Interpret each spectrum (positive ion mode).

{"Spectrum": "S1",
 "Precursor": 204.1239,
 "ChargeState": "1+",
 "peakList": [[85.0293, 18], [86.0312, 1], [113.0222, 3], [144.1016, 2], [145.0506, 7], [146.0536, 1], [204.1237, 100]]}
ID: Ion formula C9H18NO4+; adduct and structure open. RT 19 s.
Fragment ions: 85.0293 = C4H5O2+; 144.1016 = C7H14NO2+; 145.0506 = C6H9O4+; 204.1237 = precursor

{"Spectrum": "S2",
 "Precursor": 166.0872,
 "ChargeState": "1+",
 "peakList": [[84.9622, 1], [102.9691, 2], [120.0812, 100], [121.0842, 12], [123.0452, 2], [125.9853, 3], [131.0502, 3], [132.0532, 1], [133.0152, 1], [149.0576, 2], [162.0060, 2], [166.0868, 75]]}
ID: Phenylalanine, NC(Cc1ccccc1)C(=O)O; C9H11NO2, [M+H]+. No standard was run. Likely class: Carboxylic acids and derivatives. RT 27 s.
Fragment ions: 120.0812 = C8H10N+ phenylalanine immonium; 166.0868 = precursor
Possible structures for C9H11NO2 [M+H]+ (probability): Phenylalanine, NC(Cc1ccccc1)C(=O)O: 0.92; not listed: 0.08

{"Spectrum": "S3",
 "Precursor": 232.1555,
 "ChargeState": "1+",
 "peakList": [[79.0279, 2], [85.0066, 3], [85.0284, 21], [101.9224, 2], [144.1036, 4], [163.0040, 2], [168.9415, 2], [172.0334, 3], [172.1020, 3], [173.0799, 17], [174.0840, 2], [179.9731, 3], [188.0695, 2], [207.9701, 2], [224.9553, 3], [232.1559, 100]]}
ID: [M+H]+ of CAR 4:0, C11H21NO4 (rule-based lipid annotation). RT 94 s.
Fragment ions: 85.0284 = C4H5O2+; 173.0799 = C8H13O4+; 232.1559 = precursor

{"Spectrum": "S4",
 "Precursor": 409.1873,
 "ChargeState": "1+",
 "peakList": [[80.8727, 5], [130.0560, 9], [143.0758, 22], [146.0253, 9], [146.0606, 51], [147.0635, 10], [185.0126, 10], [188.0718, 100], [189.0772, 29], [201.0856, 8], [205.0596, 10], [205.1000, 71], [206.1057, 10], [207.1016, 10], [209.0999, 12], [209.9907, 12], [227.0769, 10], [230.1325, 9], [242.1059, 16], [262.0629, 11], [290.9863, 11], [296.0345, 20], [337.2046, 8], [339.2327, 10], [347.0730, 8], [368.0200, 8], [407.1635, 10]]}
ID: Ion formula C22H25N4O4+; adduct and structure open. RT 99 s.
Fragment ions: 146.0606 = C9H8NO+; 188.0718 = C11H10NO2+; 201.0856 = C8H13N2O4+; 205.0596 = C10H9N2O3+; 205.1000 = C16H13+; 227.0769 = C8H11N4O4+; 337.2046 = C20H25N4O+

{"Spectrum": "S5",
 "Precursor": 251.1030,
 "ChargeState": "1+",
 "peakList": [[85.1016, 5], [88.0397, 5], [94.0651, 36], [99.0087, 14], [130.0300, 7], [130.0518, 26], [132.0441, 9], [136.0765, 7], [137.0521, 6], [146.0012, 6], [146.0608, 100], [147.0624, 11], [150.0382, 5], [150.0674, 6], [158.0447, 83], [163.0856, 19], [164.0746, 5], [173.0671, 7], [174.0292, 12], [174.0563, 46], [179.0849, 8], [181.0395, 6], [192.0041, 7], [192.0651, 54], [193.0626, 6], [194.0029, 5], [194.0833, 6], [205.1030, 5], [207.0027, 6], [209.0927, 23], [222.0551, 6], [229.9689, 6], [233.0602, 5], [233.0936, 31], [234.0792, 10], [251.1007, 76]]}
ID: C12H14N2O4, [M+H]+: CC(=O)NC(CC(=O)c1ccccc1N)C(=O)O or an isomer (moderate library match). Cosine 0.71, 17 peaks. RT 118 s.
Fragment ions: 88.0397 = C3H6NO2+; 94.0651 = C6H8N+; 99.0087 = C4H3O3+; 132.0441 = C8H6NO+; 136.0765 = C8H10NO+; 146.0608 = C9H8NO+; 158.0447 = C6H8NO4+; 163.0856 = C9H11N2O+; 174.0563 = C10H8NO2+; 192.0651 = C10H10NO3+; 209.0927 = C10H13N2O3+; 233.0936 = C12H13N2O3+; 251.1007 = precursor

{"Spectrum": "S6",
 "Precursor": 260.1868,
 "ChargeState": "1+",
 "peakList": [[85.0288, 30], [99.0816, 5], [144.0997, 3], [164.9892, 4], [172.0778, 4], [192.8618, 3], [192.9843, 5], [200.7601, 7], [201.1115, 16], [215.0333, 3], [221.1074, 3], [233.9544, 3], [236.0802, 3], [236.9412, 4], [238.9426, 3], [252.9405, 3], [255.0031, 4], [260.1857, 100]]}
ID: Ion formula C13H26NO4+; adduct and structure open. Likely class: Fatty Acyls. RT 122 s.
Fragment ions: 85.0288 = C4H5O2+; 99.0816 = C6H11O+; 201.1115 = C10H17O4+; 260.1857 = precursor

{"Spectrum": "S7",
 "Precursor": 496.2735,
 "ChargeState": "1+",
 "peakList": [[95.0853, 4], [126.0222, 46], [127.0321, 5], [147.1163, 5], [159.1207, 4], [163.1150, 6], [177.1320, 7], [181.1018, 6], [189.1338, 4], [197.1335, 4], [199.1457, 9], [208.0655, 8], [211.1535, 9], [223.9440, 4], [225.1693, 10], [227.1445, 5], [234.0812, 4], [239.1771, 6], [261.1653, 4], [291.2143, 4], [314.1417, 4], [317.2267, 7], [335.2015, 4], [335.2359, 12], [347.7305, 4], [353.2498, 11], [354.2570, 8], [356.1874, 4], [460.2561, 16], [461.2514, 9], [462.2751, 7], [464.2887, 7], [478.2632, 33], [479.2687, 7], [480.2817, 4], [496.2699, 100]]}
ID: Ion formula C26H42NO6S+; adduct and structure open. Likely class: Steroids and steroid derivatives. RT 145 s.
Fragment ions: 95.0853 = C7H11+; 126.0222 = C2H8NO3S+; 147.1163 = C11H15+; 159.1207 = C9H19S+; 163.1150 = C8H19OS+; 177.1320 = C9H21OS+; 181.1018 = C14H13+; 197.1335 = C15H17+; 208.0655 = C7H14NO4S+; 234.0812 = C9H16NO4S+; 314.1417 = C15H24NO4S+; 317.2267 = C24H29+; 335.2359 = C24H31O+; 356.1874 = C18H30NO4S+; 478.2632 = C26H40NO5S+; 496.2699 = precursor

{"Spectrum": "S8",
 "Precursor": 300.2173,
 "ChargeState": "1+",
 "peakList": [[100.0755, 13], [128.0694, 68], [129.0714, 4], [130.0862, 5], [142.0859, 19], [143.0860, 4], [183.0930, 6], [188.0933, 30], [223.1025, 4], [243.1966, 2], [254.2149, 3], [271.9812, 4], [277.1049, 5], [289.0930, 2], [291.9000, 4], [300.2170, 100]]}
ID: Ion C16H30NO4+, likely [M+H]+ of C16H29NO4; structure open. Likely class: Carboxylic acids and derivatives. RT 156 s.
Fragment ions: 100.0755 = C5H10NO+; 128.0694 = C6H10NO2+; 130.0862 = C6H12NO2+; 142.0859 = C7H12NO2+; 143.0860 = C11H11+; 188.0933 = C8H14NO4+; 300.2170 = precursor
Possible structures for C16H29NO4 [M+H]+ (probability): 4-(2-ethylhexoxy)-4-oxo-2-pyrrolidin-1-ylbutanoic acid, CCCCC(CC)COC(=O)CC(C(=O)O)N1CCCC1: 0.22; CCCCC(CC)COC(=O)CCN1CCCC1C(=O)O (in silico): 0.08; not listed: 0.70

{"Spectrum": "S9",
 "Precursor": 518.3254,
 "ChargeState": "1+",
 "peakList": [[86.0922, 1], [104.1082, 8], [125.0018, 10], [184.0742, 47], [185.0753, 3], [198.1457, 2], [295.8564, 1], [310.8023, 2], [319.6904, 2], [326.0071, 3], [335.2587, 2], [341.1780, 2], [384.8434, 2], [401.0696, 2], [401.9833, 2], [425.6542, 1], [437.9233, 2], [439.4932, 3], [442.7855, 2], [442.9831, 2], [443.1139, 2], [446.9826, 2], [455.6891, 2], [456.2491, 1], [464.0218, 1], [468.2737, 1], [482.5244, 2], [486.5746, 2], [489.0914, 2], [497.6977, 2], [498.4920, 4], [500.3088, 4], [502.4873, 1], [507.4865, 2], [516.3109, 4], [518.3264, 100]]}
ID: lysophosphatidylcholine; LPC 18:3; C26H48NO7P; [M+H]+. RT 210 s.
Fragment ions: 104.1082 = C5H14NO+; 335.2587 = C21H35O3+; 518.3264 = precursor

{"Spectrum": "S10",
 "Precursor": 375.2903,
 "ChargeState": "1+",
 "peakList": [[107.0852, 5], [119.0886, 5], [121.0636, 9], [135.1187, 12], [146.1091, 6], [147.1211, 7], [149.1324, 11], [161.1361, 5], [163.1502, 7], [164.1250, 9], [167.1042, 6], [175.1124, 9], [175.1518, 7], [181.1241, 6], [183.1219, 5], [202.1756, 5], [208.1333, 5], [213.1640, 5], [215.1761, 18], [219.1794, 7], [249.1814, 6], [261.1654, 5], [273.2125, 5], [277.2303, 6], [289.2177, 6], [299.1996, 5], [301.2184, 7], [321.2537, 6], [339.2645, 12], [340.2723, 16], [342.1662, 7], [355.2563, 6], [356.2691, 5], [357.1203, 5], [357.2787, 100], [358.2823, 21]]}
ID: Ion formula C24H39O3+; adduct and structure open. Likely class: Steroids and steroid derivatives. RT 212 s.
Fragment ions: 107.0852 = C8H11+; 121.0636 = C8H9O+; 149.1324 = C11H17+; 175.1124 = C12H15O+; 213.1640 = C16H21+; 289.2177 = C19H29O2+; 301.2184 = C20H29O2+; 357.2787 = C24H37O2+

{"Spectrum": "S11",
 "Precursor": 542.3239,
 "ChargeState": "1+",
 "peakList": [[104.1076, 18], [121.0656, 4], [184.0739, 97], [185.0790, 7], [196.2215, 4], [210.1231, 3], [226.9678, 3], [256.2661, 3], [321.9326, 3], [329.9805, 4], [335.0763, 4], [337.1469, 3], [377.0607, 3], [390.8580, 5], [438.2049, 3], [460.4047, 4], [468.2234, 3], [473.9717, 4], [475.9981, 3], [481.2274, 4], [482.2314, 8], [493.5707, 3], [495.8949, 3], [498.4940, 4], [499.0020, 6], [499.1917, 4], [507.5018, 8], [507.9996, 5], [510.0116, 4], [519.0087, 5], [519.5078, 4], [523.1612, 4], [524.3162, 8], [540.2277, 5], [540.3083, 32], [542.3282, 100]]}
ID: LPC 20:5, C28H48NO7P, [M+H]+; lysophosphatidylcholine by its class-specific fragments. Double-bond position and branching are not determined. RT 214 s.
Fragment ions: 104.1076 = C5H14NO+; 121.0656 = C8H9O+; 184.0739 = C5H15NO4P+; 524.3162 = C28H47NO6P+; 542.3282 = precursor

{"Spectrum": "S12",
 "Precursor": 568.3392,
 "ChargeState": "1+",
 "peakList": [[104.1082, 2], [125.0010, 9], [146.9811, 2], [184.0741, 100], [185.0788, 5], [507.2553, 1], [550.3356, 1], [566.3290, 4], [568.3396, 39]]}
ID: Ion formula C30H51NO7P+; adduct and structure open. Likely class: Glycerophospholipids. RT 226 s.
Fragment ions: 125.0010 = C2H6O4P+; 568.3396 = precursor

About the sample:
Organism: Mus musculus
Mass spectrometer: Bruker impact HD (Q-TOF)
Preparation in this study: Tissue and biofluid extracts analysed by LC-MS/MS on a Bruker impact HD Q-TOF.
This injection: material: serum; treatment: poly(I:C) (maternal immune stimulation); time: embryonic day 17.5
Dataset: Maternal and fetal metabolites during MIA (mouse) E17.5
